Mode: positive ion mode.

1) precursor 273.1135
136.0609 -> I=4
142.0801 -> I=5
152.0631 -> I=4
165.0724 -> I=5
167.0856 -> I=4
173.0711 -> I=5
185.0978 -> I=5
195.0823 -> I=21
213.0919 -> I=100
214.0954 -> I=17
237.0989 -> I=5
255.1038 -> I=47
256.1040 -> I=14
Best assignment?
Ion C16H17O4+, likely [M+H]+ of C16H16O4; structure open. Confidence 0.91. Retention time: 3.0 min.
Possible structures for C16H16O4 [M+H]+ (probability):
3-[4-(2-carboxyethyl)naphthalen-1-yl]propanoic acid, O=C(O)CCc1ccc(CCC(=O)O)c2ccccc12 (43%)
other (57%)
Fragment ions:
255.1038: C16H15O3+ loss of H2O
213.0919: C14H13O2+ loss of C2H4O2
195.0823: C14H11O+ loss of C2H6O3
185.0978: C13H13O+ loss of C3H4O3
167.0856: C13H11+

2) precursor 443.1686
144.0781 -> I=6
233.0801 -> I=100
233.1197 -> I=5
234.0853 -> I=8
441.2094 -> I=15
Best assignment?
Composition C22H28NaO8+; not identified further. Confidence 0.91. Retention time: 3.1 min.
Fragment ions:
233.1197: C14H17O3+
233.0801: C11H14NaO4+

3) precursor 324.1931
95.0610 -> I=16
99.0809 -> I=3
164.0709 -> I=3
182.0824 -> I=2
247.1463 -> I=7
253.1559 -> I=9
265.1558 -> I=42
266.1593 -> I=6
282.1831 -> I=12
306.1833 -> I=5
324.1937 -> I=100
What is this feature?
Best ion formula, uncertain: C16H26N3O4+. Confidence 0.83. Retention time: 2.8 min.
Fragment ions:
324.1937: C16H26N3O4+ precursor
306.1833: C16H24N3O3+ loss of H2O
282.1831: C14H24N3O3+ loss of C2H2O
265.1558: C14H21N2O3+ loss of C2H5NO
253.1559: C13H21N2O3+ loss of C3H5NO
247.1463: C14H19N2O2+ loss of C2H7NO2
182.0824: C9H12NO3+
164.0709: C9H10NO2+
99.0809: C6H11O+
95.0610: C5H7N2+

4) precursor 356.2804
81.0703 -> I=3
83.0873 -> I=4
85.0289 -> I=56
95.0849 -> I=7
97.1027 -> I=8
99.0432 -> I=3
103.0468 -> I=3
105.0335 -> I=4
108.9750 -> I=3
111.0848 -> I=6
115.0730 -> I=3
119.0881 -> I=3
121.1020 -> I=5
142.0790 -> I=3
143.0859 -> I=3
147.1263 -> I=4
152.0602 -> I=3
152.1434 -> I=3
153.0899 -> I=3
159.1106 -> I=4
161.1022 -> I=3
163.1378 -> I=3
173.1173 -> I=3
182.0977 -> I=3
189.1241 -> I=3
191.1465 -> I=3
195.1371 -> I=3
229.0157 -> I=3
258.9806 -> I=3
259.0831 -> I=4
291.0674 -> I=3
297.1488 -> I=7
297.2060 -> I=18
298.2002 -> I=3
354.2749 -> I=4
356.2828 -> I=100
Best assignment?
Composition C20H38NO4+; not identified further. Likely class: Fatty Acyls. Confidence 0.97. Retention time: 4.1 min.
Fragment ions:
356.2828: C20H38NO4+ precursor
152.1434: C10H18N+
143.0859: C11H11+
121.1020: C9H13+
105.0335: C7H5O+
97.1027: C7H13+
85.0289: C4H5O2+
81.0703: C6H9+

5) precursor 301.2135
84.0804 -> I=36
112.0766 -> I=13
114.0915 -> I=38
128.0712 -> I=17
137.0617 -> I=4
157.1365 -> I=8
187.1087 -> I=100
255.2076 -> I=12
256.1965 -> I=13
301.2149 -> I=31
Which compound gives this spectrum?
Composition C15H29N2O4+; not identified further. Likely class: Carboxylic acids and derivatives. Confidence 0.98. Retention time: 2.8 min.
Fragment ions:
301.2149: C15H29N2O4+ precursor
255.2076: C14H27N2O2+ loss of CH2O2
187.1087: C8H15N2O3+
128.0712: C6H10NO2+
114.0915: C6H12NO+
112.0766: C6H10NO+
84.0804: C5H10N+

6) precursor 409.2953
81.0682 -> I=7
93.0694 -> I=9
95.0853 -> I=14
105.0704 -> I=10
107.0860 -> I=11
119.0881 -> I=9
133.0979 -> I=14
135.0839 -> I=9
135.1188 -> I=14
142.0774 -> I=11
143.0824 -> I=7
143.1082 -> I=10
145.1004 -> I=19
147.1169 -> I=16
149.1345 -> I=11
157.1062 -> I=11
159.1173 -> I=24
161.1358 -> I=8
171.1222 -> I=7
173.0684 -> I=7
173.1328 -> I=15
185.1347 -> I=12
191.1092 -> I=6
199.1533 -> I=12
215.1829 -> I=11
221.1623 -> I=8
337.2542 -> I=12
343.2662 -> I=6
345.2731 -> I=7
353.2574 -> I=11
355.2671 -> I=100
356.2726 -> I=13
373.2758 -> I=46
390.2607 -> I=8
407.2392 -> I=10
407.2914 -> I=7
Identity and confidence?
Composition C24H41O5+; not identified further. Confidence 1.00. Retention time: 3.8 min.
Fragment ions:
373.2758: C24H37O3+ loss of 2 H2O
355.2671: C24H35O2+ loss of 3 H2O
343.2662: C23H35O2+ loss of CH6O3
337.2542: C24H33O+ loss of H8O4
173.1328: C13H17+
159.1173: C12H15+
147.1169: C11H15+
143.1082: C8H15O2+
107.0860: C8H11+
105.0704: C8H9+
95.0853: C7H11+

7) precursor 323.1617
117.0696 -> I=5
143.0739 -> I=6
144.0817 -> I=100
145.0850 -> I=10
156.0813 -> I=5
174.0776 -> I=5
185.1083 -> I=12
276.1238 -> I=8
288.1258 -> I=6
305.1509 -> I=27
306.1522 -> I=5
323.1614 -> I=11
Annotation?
Ion C16H23N2O5+, likely [M+H]+ of C16H22N2O5; structure open. Confidence 0.96. Retention time: 2.6 min.
Possible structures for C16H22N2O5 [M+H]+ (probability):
OCC1OC(O)C(NCCc2c[nH]c3ccccc23)C(O)C1O (in silico) (7%)
NCCc1cn(C2OC(CO)C(O)C(O)C2O)c2ccccc12 (6%)
OCC1OC(NCCc2c[nH]c3ccccc23)C(O)C(O)C1O (in silico) (3%)
other (84%)
Fragment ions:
305.1509: C16H21N2O4+ loss of H2O
288.1258: C16H18NO4+ loss of H2O + NH3
276.1238: C15H18NO4+ loss of CH5NO
185.1083: C12H13N2+
174.0776: C7H12NO4+
156.0813: C11H10N+
144.0817: C10H10N+
117.0696: C9H9+

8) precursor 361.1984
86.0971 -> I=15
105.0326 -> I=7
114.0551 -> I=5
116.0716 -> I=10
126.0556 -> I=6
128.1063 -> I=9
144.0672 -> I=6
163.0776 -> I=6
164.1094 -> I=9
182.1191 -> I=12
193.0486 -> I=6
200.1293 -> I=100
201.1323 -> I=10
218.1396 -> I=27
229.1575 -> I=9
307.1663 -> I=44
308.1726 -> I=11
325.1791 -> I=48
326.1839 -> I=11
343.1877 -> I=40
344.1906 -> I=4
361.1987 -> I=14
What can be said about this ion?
Ion C16H29N2O7+, likely [M+H]+ of C16H28N2O7; structure open. Confidence 0.75. Retention time: 2.6 min.
Fragment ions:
361.1987: C16H29N2O7+ precursor
343.1877: C16H27N2O6+ loss of H2O
325.1791: C16H25N2O5+ loss of 2 H2O
307.1663: C16H23N2O4+ loss of 3 H2O
218.1396: C10H20NO4+
200.1293: C10H18NO3+
182.1191: C10H16NO2+
144.0672: C6H10NO3+
126.0556: C6H8NO2+
116.0716: C5H10NO2+
114.0551: C5H8NO2+
86.0971: C5H12N+

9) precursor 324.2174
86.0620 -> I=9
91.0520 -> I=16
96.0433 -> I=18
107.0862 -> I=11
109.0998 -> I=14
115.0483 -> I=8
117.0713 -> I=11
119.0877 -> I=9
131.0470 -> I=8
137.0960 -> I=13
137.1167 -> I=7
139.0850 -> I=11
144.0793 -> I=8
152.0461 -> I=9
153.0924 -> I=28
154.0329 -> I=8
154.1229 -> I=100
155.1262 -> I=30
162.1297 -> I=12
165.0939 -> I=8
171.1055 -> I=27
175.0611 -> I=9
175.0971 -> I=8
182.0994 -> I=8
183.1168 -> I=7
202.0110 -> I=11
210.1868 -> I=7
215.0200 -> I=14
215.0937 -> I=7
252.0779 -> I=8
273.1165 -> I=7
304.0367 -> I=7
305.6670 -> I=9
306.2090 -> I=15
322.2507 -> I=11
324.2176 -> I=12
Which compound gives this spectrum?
Composition C18H30NO4+; not identified further. Confidence 0.93. Retention time: 3.7 min.
Fragment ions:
324.2176: C18H30NO4+ precursor
306.2090: C18H28NO3+ loss of H2O
210.1868: C13H24NO+
175.0971: C8H15O4+
171.1055: C12H13N+•
162.1297: C11H16N+
154.1229: C9H16NO+
153.0924: C9H13O2+
137.0960: C9H13O+
117.0713: C9H9+
107.0862: C8H11+

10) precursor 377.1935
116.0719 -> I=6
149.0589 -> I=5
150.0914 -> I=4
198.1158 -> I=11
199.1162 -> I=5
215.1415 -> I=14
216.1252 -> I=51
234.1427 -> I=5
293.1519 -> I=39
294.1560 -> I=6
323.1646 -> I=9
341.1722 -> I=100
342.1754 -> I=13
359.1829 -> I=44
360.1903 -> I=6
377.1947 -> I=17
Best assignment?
Ion C16H29N2O8+, likely [M+H]+ of C16H28N2O8; structure open. Likely class: Carboxylic acids and derivatives. Confidence 0.95. Retention time: 2.5 min.
Possible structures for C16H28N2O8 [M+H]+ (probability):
CC(C)C(NCC(=O)C(O)C(O)C(O)CO)C(=O)N1CCCC1C(=O)O (in silico) (14%)
other (86%)
Fragment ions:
377.1947: C16H29N2O8+ precursor
359.1829: C16H27N2O7+ loss of H2O
341.1722: C16H25N2O6+ loss of 2 H2O
293.1519: C15H21N2O4+ loss of CH8O4
216.1252: C10H18NO4+
198.1158: C13H14N2+•
150.0914: C9H12NO+
116.0719: C5H10NO2+

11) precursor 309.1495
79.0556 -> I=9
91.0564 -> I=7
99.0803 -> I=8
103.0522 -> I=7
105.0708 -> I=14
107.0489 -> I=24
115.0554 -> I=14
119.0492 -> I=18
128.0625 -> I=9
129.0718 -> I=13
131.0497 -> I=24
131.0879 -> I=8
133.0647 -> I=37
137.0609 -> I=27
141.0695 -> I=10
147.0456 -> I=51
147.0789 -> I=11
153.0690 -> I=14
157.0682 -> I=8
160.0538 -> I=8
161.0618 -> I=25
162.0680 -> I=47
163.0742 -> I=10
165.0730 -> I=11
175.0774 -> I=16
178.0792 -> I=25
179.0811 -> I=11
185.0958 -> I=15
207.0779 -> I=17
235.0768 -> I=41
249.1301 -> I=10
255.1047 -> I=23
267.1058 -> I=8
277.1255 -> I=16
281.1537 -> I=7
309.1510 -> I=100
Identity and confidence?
Composition C20H21O3+; not identified further. Confidence 0.98. Retention time: 4.1 min.
Fragment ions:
309.1510: C20H21O3+ precursor
249.1301: C18H17O+ loss of C2H4O2
235.0768: C16H11O2+ loss of C4H10O
178.0792: C14H10+•
175.0774: C11H11O2+
162.0680: C10H10O2+•
160.0538: C10H8O2+•
147.0456: C9H7O2+
137.0609: C8H9O2+
133.0647: C9H9O+
131.0497: C9H7O+
128.0625: C10H8+•
119.0492: C8H7O+
115.0554: C9H7+
107.0489: C7H7O+
105.0708: C8H9+
99.0803: C6H11O+
79.0556: C6H7+

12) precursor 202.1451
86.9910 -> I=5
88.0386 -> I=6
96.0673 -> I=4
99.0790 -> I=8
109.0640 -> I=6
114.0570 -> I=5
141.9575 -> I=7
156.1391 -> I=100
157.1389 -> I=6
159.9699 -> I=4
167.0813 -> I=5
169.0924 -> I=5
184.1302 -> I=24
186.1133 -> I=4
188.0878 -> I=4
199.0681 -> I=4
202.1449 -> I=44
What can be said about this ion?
Composition C10H20NO3+; not identified further. Confidence 0.98. Retention time: 2.7 min.
Fragment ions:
202.1449: C10H20NO3+ precursor
186.1133: C9H16NO3+ loss of CH4
156.1391: C9H18NO+ loss of CH2O2

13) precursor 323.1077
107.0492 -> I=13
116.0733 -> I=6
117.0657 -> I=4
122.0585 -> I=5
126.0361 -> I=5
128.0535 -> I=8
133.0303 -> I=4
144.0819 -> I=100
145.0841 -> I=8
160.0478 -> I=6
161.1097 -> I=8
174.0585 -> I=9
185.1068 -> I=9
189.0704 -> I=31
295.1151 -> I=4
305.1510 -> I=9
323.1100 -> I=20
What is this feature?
Not annotated. Retention time: 2.6 min.

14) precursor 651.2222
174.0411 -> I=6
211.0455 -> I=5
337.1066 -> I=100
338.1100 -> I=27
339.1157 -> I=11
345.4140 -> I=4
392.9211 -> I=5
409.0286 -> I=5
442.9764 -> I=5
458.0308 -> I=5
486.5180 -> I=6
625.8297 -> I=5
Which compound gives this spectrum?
C18H18O5, seen as [2M+Na]+; assigned to Diethylene glycol dibenzoate, O=C(OCCOCCOC(=O)c1ccccc1)c1ccccc1. Another ion of the same compound would help confirm this. Confidence 0.91. Retention time: 1.2 min.
Fragment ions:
337.1066: C18H18NaO5+
211.0455: C6H11O8+

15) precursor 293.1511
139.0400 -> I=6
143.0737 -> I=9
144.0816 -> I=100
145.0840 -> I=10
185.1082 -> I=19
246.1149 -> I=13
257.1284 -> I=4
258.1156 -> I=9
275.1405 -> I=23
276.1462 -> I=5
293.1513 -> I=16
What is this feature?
Ion C15H21N2O4+, likely [M+H]+ of C15H20N2O4; structure open. Confidence 0.87. Retention time: 2.7 min.
Fragment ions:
293.1513: C15H21N2O4+ precursor
275.1405: C15H19N2O3+ loss of H2O
246.1149: C14H16NO3+ loss of CH5NO
185.1082: C12H13N2+
144.0816: C10H10N+
139.0400: C7H7O3+

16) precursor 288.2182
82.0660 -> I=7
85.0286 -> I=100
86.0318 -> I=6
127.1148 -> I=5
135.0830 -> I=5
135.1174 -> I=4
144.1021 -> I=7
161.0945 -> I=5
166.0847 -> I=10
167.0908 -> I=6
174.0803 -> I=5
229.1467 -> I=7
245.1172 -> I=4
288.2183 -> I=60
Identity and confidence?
Composition C15H30NO4+; not identified further. Confidence 1.00. Retention time: 3.2 min.
Fragment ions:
288.2183: C15H30NO4+ precursor
144.1021: C7H14NO2+
135.1174: C10H15+
85.0286: C4H5O2+
82.0660: C5H8N+

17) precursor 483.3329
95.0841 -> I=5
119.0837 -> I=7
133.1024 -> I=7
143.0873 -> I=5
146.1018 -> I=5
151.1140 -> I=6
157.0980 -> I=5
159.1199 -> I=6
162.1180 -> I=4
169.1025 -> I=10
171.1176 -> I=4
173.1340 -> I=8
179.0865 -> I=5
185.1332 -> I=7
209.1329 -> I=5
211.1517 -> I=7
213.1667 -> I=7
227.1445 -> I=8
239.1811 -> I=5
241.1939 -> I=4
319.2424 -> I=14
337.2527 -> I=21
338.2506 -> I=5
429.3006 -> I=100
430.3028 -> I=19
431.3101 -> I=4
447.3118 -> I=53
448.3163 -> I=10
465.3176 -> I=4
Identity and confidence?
Ion C27H47O7+, likely [M+H]+ of C27H46O7; structure open. Likely class: Steroids and steroid derivatives. Confidence 0.91. Retention time: 3.7 min.
Possible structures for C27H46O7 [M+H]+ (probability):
CC(CCC(=O)OCC(O)CO)C1CCC2C3C(O)CC4CC(O)CCC4(C)C3CC(O)C12C (in silico) (8%)
CC(CCC(=O)OC(CO)CO)C1CCC2C3C(O)CC4CC(O)CCC4(C)C3CC(O)C12C (in silico) (5%)
other (87%)
Fragment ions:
447.3118: C27H43O5+ loss of 2 H2O
429.3006: C27H41O4+ loss of 3 H2O
239.1811: C18H23+
227.1445: C16H19O+
209.1329: C16H17+
185.1332: C14H17+
179.0865: C14H11+
173.1340: C13H17+
171.1176: C13H15+
169.1025: C13H13+
143.0873: C11H11+
133.1024: C10H13+

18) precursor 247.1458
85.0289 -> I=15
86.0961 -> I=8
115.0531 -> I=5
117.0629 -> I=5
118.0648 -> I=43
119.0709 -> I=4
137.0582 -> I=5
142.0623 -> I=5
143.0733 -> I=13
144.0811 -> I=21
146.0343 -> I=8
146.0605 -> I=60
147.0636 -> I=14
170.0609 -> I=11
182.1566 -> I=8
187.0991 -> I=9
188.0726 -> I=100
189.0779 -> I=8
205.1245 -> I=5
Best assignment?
Composition C14H19N2O2+; not identified further. Confidence 0.98. Retention time: 2.7 min.
Fragment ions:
205.1245: C13H17O2+ loss of CH2N2
188.0726: C11H10NO2+ loss of C3H9N
170.0609: C11H8NO+ loss of C3H11NO
146.0605: C9H8NO+
144.0811: C10H10N+
143.0733: C10H9N+•
86.0961: C5H12N+
85.0289: C4H5O2+

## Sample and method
Species: Homo sapiens
Instrument: maXis
This injection: recent antibiotic use: <1 month; extract: ethanol extraction; material: stool
Title: CMI - UVA Fecal Metabolomics 10.11.2018
